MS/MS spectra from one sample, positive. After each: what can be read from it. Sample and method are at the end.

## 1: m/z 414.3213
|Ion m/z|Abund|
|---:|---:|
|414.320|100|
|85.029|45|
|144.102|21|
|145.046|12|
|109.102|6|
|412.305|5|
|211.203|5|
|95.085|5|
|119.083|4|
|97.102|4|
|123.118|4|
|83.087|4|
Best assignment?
[M+H]+ of CAR 16:1;O, C23H43NO5 (rule-based lipid annotation). tR 382 s.
Annotated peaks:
  85.029 = C4H5O2+
  95.085 = C7H11+
  97.102 = C7H13+
  109.102 = C8H13+
  144.102 = C7H14NO2+
  414.320 = precursor

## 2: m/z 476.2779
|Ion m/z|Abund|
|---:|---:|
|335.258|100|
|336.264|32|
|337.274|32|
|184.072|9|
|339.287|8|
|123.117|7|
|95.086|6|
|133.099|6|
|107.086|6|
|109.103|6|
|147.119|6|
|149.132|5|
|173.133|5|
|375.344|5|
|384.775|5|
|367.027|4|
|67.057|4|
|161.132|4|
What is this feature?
The ion is C23H43NO7P+. Likely class: Glycerophospholipids. tR 383 s.
Annotated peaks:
  95.086 = C7H11+
  107.086 = C8H11+
  123.117 = C9H15+
  149.132 = C11H17+
  161.132 = C12H17+
  173.133 = C13H17+
  335.258 = C21H35O3+
  337.274 = C21H37O3+

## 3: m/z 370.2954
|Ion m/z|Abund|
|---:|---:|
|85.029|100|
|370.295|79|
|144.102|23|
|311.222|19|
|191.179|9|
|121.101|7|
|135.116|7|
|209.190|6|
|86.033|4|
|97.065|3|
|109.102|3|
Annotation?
Fragments are those of a acylcarnitine. Mass fits CAR 14:1, C21H39NO4, as [M+H]+. The chain is known only by its carbons and double bonds. tR 385 s.
Annotated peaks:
  85.029 = C4H5O2+
  121.101 = C9H13+
  135.116 = C10H15+
  144.102 = C7H14NO2+
  191.179 = C14H23+
  209.190 = C14H25O+
  311.222 = C18H31O4+ (C3H9N lost)
  370.295 = precursor

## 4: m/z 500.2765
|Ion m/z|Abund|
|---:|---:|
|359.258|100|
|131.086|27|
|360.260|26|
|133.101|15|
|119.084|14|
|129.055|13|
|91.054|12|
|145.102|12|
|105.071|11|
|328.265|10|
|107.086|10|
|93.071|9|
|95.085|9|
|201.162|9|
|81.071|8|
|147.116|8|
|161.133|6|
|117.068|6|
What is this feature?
The ion is C25H43NO7P+. Likely class: Glycerophospholipids. tR 386 s.
Annotated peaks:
  91.054 = C7H7+
  95.085 = C7H11+
  105.071 = C8H9+
  107.086 = C8H11+
  129.055 = C6H9O3+
  131.086 = C10H11+
  133.101 = C10H13+
  145.102 = C11H13+
  147.116 = C11H15+
  161.133 = C12H17+
  328.265 = C22H34NO+
  359.258 = C23H35O3+

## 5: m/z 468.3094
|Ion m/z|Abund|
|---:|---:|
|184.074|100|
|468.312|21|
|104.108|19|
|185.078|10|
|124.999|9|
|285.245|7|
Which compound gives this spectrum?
LPC 14:0, C22H46NO7P, [M+H]+; lysophosphatidylcholine by its class-specific fragments. The spectrum gives chain length, not branching or attachment site. tR 386 s.
Annotated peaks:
  104.108 = C5H14NO+
  468.312 = precursor

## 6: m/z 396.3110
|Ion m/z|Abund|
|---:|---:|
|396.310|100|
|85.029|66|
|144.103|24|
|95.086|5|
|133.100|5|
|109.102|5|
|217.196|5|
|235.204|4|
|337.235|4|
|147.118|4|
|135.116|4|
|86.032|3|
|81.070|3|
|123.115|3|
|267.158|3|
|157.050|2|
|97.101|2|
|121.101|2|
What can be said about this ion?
[M+H]+ of CAR 16:2, C23H41NO4 (rule-based lipid annotation). Double-bond position and branching are not determined. tR 396 s.
Annotated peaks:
  81.070 = C6H9+
  85.029 = C4H5O2+
  95.086 = C7H11+
  109.102 = C8H13+
  135.116 = C10H15+
  144.103 = C7H14NO2+
  147.118 = C11H15+
  217.196 = C16H25+
  235.204 = C16H27O+
  396.310 = precursor

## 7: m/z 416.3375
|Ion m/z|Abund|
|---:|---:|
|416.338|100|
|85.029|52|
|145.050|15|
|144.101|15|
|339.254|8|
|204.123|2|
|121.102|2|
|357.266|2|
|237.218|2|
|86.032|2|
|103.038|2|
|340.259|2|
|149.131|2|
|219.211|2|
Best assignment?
Level 3: CAR 16:0;O | C23H45NO5 | [M+H]+. tR 402 s.
Annotated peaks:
  144.101 = C7H14NO2+
  145.050 = C6H9O4+
  204.123 = C9H18NO4+
  339.254 = C20H35O4+ (C3H11NO lost)
  416.338 = precursor

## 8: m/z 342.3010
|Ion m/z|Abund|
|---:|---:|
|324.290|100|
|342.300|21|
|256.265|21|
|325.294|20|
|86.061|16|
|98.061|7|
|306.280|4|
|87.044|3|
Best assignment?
The ion is C20H40NO3+. tR 413 s.
Annotated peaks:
  86.061 = C4H8NO+
  98.061 = C5H8NO+
  256.265 = C16H34NO+ (C4H6O2 lost)
  306.280 = C20H36NO+ (2 H2O lost)
  324.290 = C20H38NO2+ (H2O lost)
  342.300 = precursor

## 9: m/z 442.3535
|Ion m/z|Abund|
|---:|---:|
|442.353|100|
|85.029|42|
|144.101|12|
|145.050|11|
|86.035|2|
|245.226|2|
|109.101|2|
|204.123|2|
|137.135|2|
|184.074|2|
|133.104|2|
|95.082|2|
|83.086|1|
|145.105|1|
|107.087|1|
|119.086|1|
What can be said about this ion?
CAR 18:1;O, C25H47NO5, [M+H]+; acylcarnitine by its class-specific fragments. tR 415 s.
Annotated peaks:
  85.029 = C4H5O2+
  109.101 = C8H13+
  144.101 = C7H14NO2+
  145.050 = C6H9O4+
  204.123 = C9H18NO4+
  442.353 = precursor

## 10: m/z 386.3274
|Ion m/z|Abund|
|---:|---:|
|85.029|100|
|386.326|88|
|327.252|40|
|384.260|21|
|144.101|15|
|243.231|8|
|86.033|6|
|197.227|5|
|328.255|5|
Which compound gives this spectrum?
CAR 15:0, C22H43NO4, [M+H]+; acylcarnitine by its class-specific fragments. tR 417 s.
Annotated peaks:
  85.029 = C4H5O2+
  144.101 = C7H14NO2+
  197.227 = C14H29+
  243.231 = C15H31O2+
  327.252 = C19H35O4+ (C3H9N lost)
  386.326 = precursor

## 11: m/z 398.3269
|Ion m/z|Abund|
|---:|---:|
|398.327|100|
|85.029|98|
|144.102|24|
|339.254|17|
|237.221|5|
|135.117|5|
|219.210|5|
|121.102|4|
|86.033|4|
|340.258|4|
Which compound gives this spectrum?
CAR 16:1, C23H43NO4, [M+H]+; acylcarnitine by its class-specific fragments. Double-bond position and branching are not determined. tR 419 s.
Annotated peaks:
  85.029 = C4H5O2+
  121.102 = C9H13+
  135.117 = C10H15+
  144.102 = C7H14NO2+
  219.210 = C16H27+
  237.221 = C16H29O+
  339.254 = C20H35O4+ (C3H9N lost)
  398.327 = precursor

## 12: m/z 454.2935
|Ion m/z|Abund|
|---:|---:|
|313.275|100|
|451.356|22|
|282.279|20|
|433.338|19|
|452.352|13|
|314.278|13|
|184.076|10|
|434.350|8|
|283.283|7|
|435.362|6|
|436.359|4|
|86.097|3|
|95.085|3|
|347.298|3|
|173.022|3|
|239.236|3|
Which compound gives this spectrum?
The ion is C21H45NO7P+. Likely class: Glycerophospholipids. tR 420 s.
Annotated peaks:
  282.279 = C18H36NO+
  313.275 = C19H37O3+

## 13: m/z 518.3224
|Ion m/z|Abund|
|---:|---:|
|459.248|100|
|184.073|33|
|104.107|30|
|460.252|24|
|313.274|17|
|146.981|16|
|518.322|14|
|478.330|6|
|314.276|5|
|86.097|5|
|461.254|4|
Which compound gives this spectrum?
C24H50NO7P, [M+Na]+: LPC 16:0 or an isomer (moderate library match). Branching and the place of the chain on the backbone are not determined. Class: lysophosphatidylcholine. tR 421 s.
Annotated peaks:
  86.097 = C5H12N+
  104.107 = C5H14NO+
  146.981 = C2H5NaO4P+
  313.274 = C19H37O3+
  459.248 = C21H41NaO7P+ (C3H9N lost)

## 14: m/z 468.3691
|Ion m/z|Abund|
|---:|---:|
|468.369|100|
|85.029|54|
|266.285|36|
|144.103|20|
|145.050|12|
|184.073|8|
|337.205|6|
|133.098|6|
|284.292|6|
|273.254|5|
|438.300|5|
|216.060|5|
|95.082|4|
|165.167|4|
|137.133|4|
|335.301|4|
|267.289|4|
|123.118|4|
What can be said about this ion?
Level 3: CAR 20:2;O | C27H49NO5 | [M+H]+. tR 426 s.
Annotated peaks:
  85.029 = C4H5O2+
  137.133 = C10H17+
  144.103 = C7H14NO2+
  145.050 = C6H9O4+
  266.285 = C18H36N+
  468.369 = precursor

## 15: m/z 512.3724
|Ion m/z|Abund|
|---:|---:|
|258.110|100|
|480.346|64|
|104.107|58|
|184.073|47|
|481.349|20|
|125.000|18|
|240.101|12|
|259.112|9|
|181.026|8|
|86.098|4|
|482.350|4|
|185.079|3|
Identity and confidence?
C25H55NO7P+; most likely C25H54NO7P as [M+H]+. No structure assigned. tR 428 s.
Possible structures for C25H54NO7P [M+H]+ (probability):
  23% 1-O-(2-methoxyhexadecyl)-glycerol-3-phosphocholine, CCCCCCCCCCCCCCC(COCC(O)COP(=O)([O-])OCC[N+](C)(C)C)OC
  13% CCCCCCCCCCCCCCCC(OC)OCC(O)COP(=O)([O-])OCC[N+](C)(C)C (in silico)
  64% other
Annotated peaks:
  104.107 = C5H14NO+
  125.000 = C2H6O4P+
  181.026 = C5H10O5P+
  240.101 = C8H19NO5P+
  258.110 = C8H21NO6P+
  480.346 = C24H51NO6P+ (CH4O lost)

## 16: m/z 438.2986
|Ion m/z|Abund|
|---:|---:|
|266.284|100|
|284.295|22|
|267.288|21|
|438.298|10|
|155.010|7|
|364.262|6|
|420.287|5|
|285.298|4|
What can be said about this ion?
LPE O-16:1, C21H44NO6P, [M+H]+ (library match). tR 429 s.
Annotated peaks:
  155.010 = C3H8O5P+
  266.284 = C18H36N+
  284.295 = C18H38NO+
  364.262 = C18H39NO4P+ (C3H6O2 lost)
  420.287 = C21H43NO5P+ (H2O lost)
  438.298 = precursor

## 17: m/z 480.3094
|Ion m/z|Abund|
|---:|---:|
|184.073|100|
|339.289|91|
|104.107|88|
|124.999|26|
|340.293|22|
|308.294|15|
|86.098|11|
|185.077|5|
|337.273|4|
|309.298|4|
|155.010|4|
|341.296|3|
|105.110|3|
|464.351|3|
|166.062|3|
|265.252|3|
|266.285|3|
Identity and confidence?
The ion is C23H47NO7P+. Likely class: Glycerophospholipids. tR 429 s.
Annotated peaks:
  104.107 = C5H14NO+
  124.999 = C2H6O4P+
  308.294 = C20H38NO+
  337.273 = C21H37O3+
  339.289 = C21H39O3+

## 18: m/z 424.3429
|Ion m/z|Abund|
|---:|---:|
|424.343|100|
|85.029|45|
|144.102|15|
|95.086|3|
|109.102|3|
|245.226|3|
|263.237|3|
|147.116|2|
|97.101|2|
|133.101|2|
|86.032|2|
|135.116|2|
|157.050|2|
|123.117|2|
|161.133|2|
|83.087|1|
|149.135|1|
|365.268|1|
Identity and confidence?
Lipid: CAR 18:2 (C25H45NO4, [M+H]+). tR 429 s.
Annotated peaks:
  85.029 = C4H5O2+
  95.086 = C7H11+
  97.101 = C7H13+
  109.102 = C8H13+
  133.101 = C10H13+
  144.102 = C7H14NO2+
  147.116 = C11H15+
  245.226 = C18H29+
  263.237 = C18H31O+
  424.343 = precursor

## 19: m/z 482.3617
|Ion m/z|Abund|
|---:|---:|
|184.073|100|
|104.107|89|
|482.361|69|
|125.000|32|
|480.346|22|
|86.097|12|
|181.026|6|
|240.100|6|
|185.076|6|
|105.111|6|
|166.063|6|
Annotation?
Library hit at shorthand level: LPC O-16:0 | C24H52NO6P | [M+H]+. The spectrum gives chain length, not branching or attachment site. Belongs to ether lysophosphatidylcholine. tR 431 s.
Annotated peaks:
  86.097 = C5H12N+
  104.107 = C5H14NO+
  125.000 = C2H6O4P+
  166.063 = C5H13NO3P+
  482.361 = precursor

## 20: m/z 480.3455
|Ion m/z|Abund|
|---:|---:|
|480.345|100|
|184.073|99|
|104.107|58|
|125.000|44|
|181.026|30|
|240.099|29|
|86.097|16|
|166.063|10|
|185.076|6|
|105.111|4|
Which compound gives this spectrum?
The ion is C24H51NO6P+. Likely class: Glycerophospholipids. tR 432 s.
Annotated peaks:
  86.097 = C5H12N+
  104.107 = C5H14NO+
  125.000 = C2H6O4P+
  166.063 = C5H13NO3P+
  181.026 = C5H10O5P+
  240.099 = C8H19NO5P+
  480.345 = precursor

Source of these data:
Source given for the study: food metagenome
Mass spectrometer: maXis
Run details: material: Veal_NS_raw
Dataset: Qemistree Food data set with inputs
